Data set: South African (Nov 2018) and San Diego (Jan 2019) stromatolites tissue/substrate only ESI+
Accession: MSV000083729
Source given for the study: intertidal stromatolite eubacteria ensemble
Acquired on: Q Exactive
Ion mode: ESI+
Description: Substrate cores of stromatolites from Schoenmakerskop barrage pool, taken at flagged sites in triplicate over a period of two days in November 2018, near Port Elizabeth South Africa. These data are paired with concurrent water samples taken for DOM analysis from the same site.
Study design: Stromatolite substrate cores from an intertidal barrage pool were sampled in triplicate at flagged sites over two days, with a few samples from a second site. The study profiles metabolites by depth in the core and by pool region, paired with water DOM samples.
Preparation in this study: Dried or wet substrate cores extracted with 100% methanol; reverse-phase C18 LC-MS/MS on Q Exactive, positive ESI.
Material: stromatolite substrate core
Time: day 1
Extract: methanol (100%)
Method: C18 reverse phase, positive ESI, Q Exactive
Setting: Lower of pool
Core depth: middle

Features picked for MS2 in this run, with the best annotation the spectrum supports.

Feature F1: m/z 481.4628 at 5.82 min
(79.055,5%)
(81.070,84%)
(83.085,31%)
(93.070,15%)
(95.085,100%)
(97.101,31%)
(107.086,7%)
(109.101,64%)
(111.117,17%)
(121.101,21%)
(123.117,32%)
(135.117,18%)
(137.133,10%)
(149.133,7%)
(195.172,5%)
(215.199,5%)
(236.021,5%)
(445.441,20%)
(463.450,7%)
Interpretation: Peaks explained: 123.117 C9H15+, 109.101 C8H13+, 95.085 C7H11+, 81.070 C6H9+. Composition C31H61O3+; not identified further. (p = 0.99).
Ranked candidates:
- 19,27-dimethyl-28-oxononacosanoic acid, CC(=O)C(C)CCCCCCCC(C)CCCCCCCCCCCCCCCCCC(=O)O as [M+H]+ (6%)
- cyclohentriacontane-1,1,2,2-tetrol, OC1(O)CCCCCCCCCCCCCCCCCCCCCCCCCCCCCC1(O)O as [M+H-H2O]+ (4%)
- something else (90%)

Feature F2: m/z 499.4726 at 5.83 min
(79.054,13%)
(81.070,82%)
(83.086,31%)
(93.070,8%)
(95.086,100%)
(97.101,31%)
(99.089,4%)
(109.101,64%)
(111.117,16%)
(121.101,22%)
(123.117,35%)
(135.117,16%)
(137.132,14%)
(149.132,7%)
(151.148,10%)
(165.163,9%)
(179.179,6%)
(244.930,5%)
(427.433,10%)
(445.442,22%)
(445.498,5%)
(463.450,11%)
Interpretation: Composition C31H63O4+; not identified further. (p = 1.00)

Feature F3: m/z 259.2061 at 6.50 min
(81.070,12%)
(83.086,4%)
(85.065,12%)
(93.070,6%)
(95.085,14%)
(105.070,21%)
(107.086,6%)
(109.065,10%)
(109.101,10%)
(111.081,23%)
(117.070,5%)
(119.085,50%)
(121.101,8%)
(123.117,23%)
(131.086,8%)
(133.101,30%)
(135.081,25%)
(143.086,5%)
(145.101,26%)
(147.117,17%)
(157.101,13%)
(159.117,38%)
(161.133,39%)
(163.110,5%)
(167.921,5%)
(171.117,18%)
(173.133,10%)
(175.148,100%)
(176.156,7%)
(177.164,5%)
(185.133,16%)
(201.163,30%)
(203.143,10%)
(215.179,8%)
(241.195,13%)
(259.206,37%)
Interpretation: Peaks explained: 175.148 C13H19+, 161.133 C12H17+, 119.085 C9H11+. Composition C18H27O+; not identified further. Class: Prenol lipids. (p = 1.00)

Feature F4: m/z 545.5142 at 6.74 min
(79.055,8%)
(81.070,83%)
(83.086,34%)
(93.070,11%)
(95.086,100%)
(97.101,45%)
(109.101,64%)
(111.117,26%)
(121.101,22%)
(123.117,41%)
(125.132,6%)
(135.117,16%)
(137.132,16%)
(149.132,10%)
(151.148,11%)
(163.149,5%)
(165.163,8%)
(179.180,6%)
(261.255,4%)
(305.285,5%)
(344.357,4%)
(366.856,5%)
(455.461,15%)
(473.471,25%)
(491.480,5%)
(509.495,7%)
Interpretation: Likely formula C33H68O5 ([M+H]+, ion C33H69O5+). (p = 0.98)

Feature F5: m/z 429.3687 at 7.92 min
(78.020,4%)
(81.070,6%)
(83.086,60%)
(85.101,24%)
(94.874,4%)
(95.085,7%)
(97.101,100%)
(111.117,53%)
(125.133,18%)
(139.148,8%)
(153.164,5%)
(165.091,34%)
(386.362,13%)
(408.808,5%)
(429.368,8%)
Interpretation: Likely formula C24H48N2O4 ([M+H]+, ion C24H49N2O4+). (p = 0.94).
Ranked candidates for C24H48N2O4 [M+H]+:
- NC(=O)OCCCCCCCCCCCCCCCCCCCCCCOC(N)=O (in silico) (13%)
- something else (87%)

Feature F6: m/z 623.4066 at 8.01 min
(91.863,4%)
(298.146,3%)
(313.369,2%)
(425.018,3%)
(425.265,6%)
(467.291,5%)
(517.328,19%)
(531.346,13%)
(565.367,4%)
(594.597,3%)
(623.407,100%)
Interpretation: Likely formula C40H56O4 ([M+Na]+, ion C40H56NaO4+). Class: Prenol lipids. (p = 0.91).
Ranked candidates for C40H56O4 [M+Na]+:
- violaxanthin, CC(C=CC=C(C)C=CC12OC1(C)CC(O)CC2(C)C)=CC=CC=C(C)C=CC=C(C)C=CC12OC1(C)CC(O)CC2(C)C (6%)
- capsorubin, CC(C=CC=C(C)C=CC(=O)C1(C)CC(O)CC1(C)C)=CC=CC=C(C)C=CC=C(C)C=CC(=O)C1(C)CC(O)CC1(C)C (5%)
- 9'-cis-neoxanthin, CC(C=C=C1C(C)(C)CC(O)CC1(C)O)=CC=CC(C)=CC=CC=C(C)C=CC=C(C)C=CC12OC1(C)CC(O)CC2(C)C (4%)
- something else (85%)

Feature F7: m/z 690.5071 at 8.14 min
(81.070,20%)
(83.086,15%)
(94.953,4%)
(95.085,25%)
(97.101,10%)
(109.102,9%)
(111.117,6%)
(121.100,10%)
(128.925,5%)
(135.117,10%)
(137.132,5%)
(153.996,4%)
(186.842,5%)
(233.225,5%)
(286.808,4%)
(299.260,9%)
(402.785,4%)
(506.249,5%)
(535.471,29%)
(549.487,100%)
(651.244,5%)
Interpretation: phosphatidylethanolamine; PE 32:1; C37H72NO8P; [M+H]+.

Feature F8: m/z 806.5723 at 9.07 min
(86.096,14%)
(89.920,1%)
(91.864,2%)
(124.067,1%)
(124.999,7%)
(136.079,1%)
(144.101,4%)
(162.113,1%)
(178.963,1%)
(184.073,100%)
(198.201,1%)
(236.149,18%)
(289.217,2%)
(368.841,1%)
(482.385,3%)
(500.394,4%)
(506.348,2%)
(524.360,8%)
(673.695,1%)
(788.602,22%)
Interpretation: Fragments: 236.149 C10H22NO5+, 184.073 C5H15NO4P+, 86.096 C5H12N+. PC 38:6, C46H80NO8P, [M+H]+; phosphatidylcholine by its class-specific fragments.

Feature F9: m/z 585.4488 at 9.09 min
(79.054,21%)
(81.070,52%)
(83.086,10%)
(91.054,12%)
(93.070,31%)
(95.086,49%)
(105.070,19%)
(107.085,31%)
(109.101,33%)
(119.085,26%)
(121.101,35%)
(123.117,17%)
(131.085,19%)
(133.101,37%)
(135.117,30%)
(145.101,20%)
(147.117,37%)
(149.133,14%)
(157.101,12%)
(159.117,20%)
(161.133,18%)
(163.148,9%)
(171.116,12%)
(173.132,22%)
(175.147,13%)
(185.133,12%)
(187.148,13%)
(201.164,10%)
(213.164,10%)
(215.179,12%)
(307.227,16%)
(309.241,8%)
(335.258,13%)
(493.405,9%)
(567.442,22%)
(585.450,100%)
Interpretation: Assigned ions: 147.117 C11H15+, 133.101 C10H13+, 95.086 C7H11+, 81.070 C6H9+. Composition C37H61O5+; not identified further. (p = 0.96)

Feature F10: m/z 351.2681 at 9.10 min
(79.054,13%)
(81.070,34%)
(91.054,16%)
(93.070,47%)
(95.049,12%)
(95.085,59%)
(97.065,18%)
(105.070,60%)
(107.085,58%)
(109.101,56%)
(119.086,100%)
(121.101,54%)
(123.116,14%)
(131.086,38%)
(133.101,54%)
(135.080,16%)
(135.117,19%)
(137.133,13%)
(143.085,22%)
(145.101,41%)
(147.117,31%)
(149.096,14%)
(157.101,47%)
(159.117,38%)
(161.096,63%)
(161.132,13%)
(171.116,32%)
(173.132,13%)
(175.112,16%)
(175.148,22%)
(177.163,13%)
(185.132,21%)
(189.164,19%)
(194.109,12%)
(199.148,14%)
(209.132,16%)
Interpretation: Composition C25H35O+; not identified further. Class: Prenol lipids. (p = 1.00)

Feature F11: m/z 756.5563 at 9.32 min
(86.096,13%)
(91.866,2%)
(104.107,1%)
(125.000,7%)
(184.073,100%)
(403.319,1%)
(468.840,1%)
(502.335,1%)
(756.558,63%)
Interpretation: Level 3: PC 34:3 | C42H78NO8P | [M+H]+. Sum composition; the individual chains are not resolved.

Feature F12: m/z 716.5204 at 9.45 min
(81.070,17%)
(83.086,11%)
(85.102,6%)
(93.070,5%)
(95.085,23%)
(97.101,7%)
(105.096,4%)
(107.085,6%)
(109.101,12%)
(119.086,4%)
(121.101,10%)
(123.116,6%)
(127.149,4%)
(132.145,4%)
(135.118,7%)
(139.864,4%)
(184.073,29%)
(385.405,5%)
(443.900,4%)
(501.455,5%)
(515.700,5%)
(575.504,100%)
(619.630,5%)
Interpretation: Assigned ions: 575.504 C37H67O4+, 184.073 C5H15NO4P+, 109.101 C8H13+, 95.085 C7H11+, 83.086 C6H11+, 81.070 C6H9+. Composition C39H75NO8P+; not identified further. Class: Glycerophospholipids. (p = 1.00)

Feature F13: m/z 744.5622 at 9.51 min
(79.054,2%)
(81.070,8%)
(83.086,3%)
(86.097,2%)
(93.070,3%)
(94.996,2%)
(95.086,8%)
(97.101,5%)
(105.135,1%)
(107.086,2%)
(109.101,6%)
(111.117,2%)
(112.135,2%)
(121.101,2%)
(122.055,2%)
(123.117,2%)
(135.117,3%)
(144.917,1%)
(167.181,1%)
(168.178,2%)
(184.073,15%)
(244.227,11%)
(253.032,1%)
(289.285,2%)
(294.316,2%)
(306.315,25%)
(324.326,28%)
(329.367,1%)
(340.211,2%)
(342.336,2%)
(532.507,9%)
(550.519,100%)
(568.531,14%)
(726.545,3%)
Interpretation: Likely formula C41H77NO10 ([M+H]+, ion C41H78NO10+). Class: Sphingolipids. (p = 0.93).
Ranked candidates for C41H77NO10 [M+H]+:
- CCCCCCCCCCCCC(O)C(=O)NC(COC1OC(C(=O)O)C(O)C(O)C1O)C(O)CCCCCCCCCC1CC1CCCCCC (50%)
- something else (50%)

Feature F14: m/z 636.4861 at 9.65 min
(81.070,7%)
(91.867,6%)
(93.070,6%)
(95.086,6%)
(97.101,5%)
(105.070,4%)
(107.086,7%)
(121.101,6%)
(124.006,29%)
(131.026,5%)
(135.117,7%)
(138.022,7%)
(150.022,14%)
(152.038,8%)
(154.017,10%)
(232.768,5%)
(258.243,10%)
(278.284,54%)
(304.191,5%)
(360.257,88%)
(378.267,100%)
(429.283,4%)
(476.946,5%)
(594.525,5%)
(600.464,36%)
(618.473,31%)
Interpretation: Likely formula C34H69NO7S ([M+H]+, ion C34H70NO7S+). (p = 0.77)

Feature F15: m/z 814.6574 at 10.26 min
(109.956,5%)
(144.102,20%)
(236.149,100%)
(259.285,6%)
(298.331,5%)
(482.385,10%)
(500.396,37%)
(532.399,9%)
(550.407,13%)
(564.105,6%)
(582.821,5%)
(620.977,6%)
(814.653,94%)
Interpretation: Peaks explained: 500.396 C28H54NO6+, 482.385 C28H52NO5+, 236.149 C10H22NO5+, 144.102 C7H14NO2+. [M+H]+ of DGTS 40:5, C50H87NO7 (rule-based lipid annotation). Only the total of carbons and double bonds is known.

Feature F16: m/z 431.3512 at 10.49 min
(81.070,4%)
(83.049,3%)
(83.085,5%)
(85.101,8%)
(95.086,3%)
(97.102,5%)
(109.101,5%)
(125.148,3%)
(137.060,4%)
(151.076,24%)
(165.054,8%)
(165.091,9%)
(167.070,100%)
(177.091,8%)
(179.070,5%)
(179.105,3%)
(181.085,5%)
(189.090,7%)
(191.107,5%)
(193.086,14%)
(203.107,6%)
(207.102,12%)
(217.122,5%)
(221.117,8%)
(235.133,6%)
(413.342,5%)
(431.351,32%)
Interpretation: Composition C28H47O3+; not identified further. Class: Prenol lipids. (p = 0.99)

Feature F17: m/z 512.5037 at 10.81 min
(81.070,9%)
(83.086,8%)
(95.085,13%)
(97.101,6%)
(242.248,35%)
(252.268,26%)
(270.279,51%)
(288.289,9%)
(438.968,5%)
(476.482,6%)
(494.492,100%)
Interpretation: Peaks explained: 494.492 C32H64NO2+, 270.279 C17H36NO+. Likely formula C32H65NO3 ([M+H]+, ion C32H66NO3+). (p = 1.00)

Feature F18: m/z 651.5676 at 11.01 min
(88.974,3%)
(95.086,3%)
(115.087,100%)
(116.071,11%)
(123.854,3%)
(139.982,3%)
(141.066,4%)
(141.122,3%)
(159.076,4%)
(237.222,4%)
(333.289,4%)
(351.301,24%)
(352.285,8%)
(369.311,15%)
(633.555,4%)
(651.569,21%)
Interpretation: Likely formula C39H74N2O5 ([M+H]+, ion C39H75N2O5+). (p = 0.98).
Ranked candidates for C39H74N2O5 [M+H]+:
- CCCCCCCCC=CCCCCCCCC(=O)OC(CCCCCCCCCCCCC)CC(=O)NC(CCCN)C(=O)O (in silico) (9%)
- CCCCCCCCC=CCCCCCCCC(=O)OC(CCCCCCCC)CCCCCCC(=O)NC(CCCN)C(=O)O (7%)
- something else (84%)

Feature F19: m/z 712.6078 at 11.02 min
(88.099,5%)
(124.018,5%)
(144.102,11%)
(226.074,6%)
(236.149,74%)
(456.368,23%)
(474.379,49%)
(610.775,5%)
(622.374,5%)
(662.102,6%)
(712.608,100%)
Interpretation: Peaks explained: 474.379 C26H52NO6+, 456.368 C26H50NO5+, 236.149 C10H22NO5+, 144.102 C7H14NO2+. DGTS 32:0, C42H81NO7, [M+H]+; DGTS or DGTA betaine lipid by its class-specific fragments. Sum composition; the individual chains are not resolved.

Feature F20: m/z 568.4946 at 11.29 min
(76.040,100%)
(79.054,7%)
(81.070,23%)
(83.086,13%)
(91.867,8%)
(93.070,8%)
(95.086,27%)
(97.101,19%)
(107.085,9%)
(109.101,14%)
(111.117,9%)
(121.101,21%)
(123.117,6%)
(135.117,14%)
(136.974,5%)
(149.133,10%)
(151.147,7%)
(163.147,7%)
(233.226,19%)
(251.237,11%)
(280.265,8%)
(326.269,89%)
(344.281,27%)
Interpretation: Composition C34H66NO5+; not identified further. Class: Carboxylic acids and derivatives. (p = 1.00)

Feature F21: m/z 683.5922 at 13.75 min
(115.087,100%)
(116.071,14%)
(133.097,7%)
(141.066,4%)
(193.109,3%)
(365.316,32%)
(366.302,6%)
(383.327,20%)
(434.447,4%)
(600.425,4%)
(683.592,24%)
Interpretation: Likely formula C40H78N2O6 ([M+H]+, ion C40H79N2O6+). (p = 0.99)
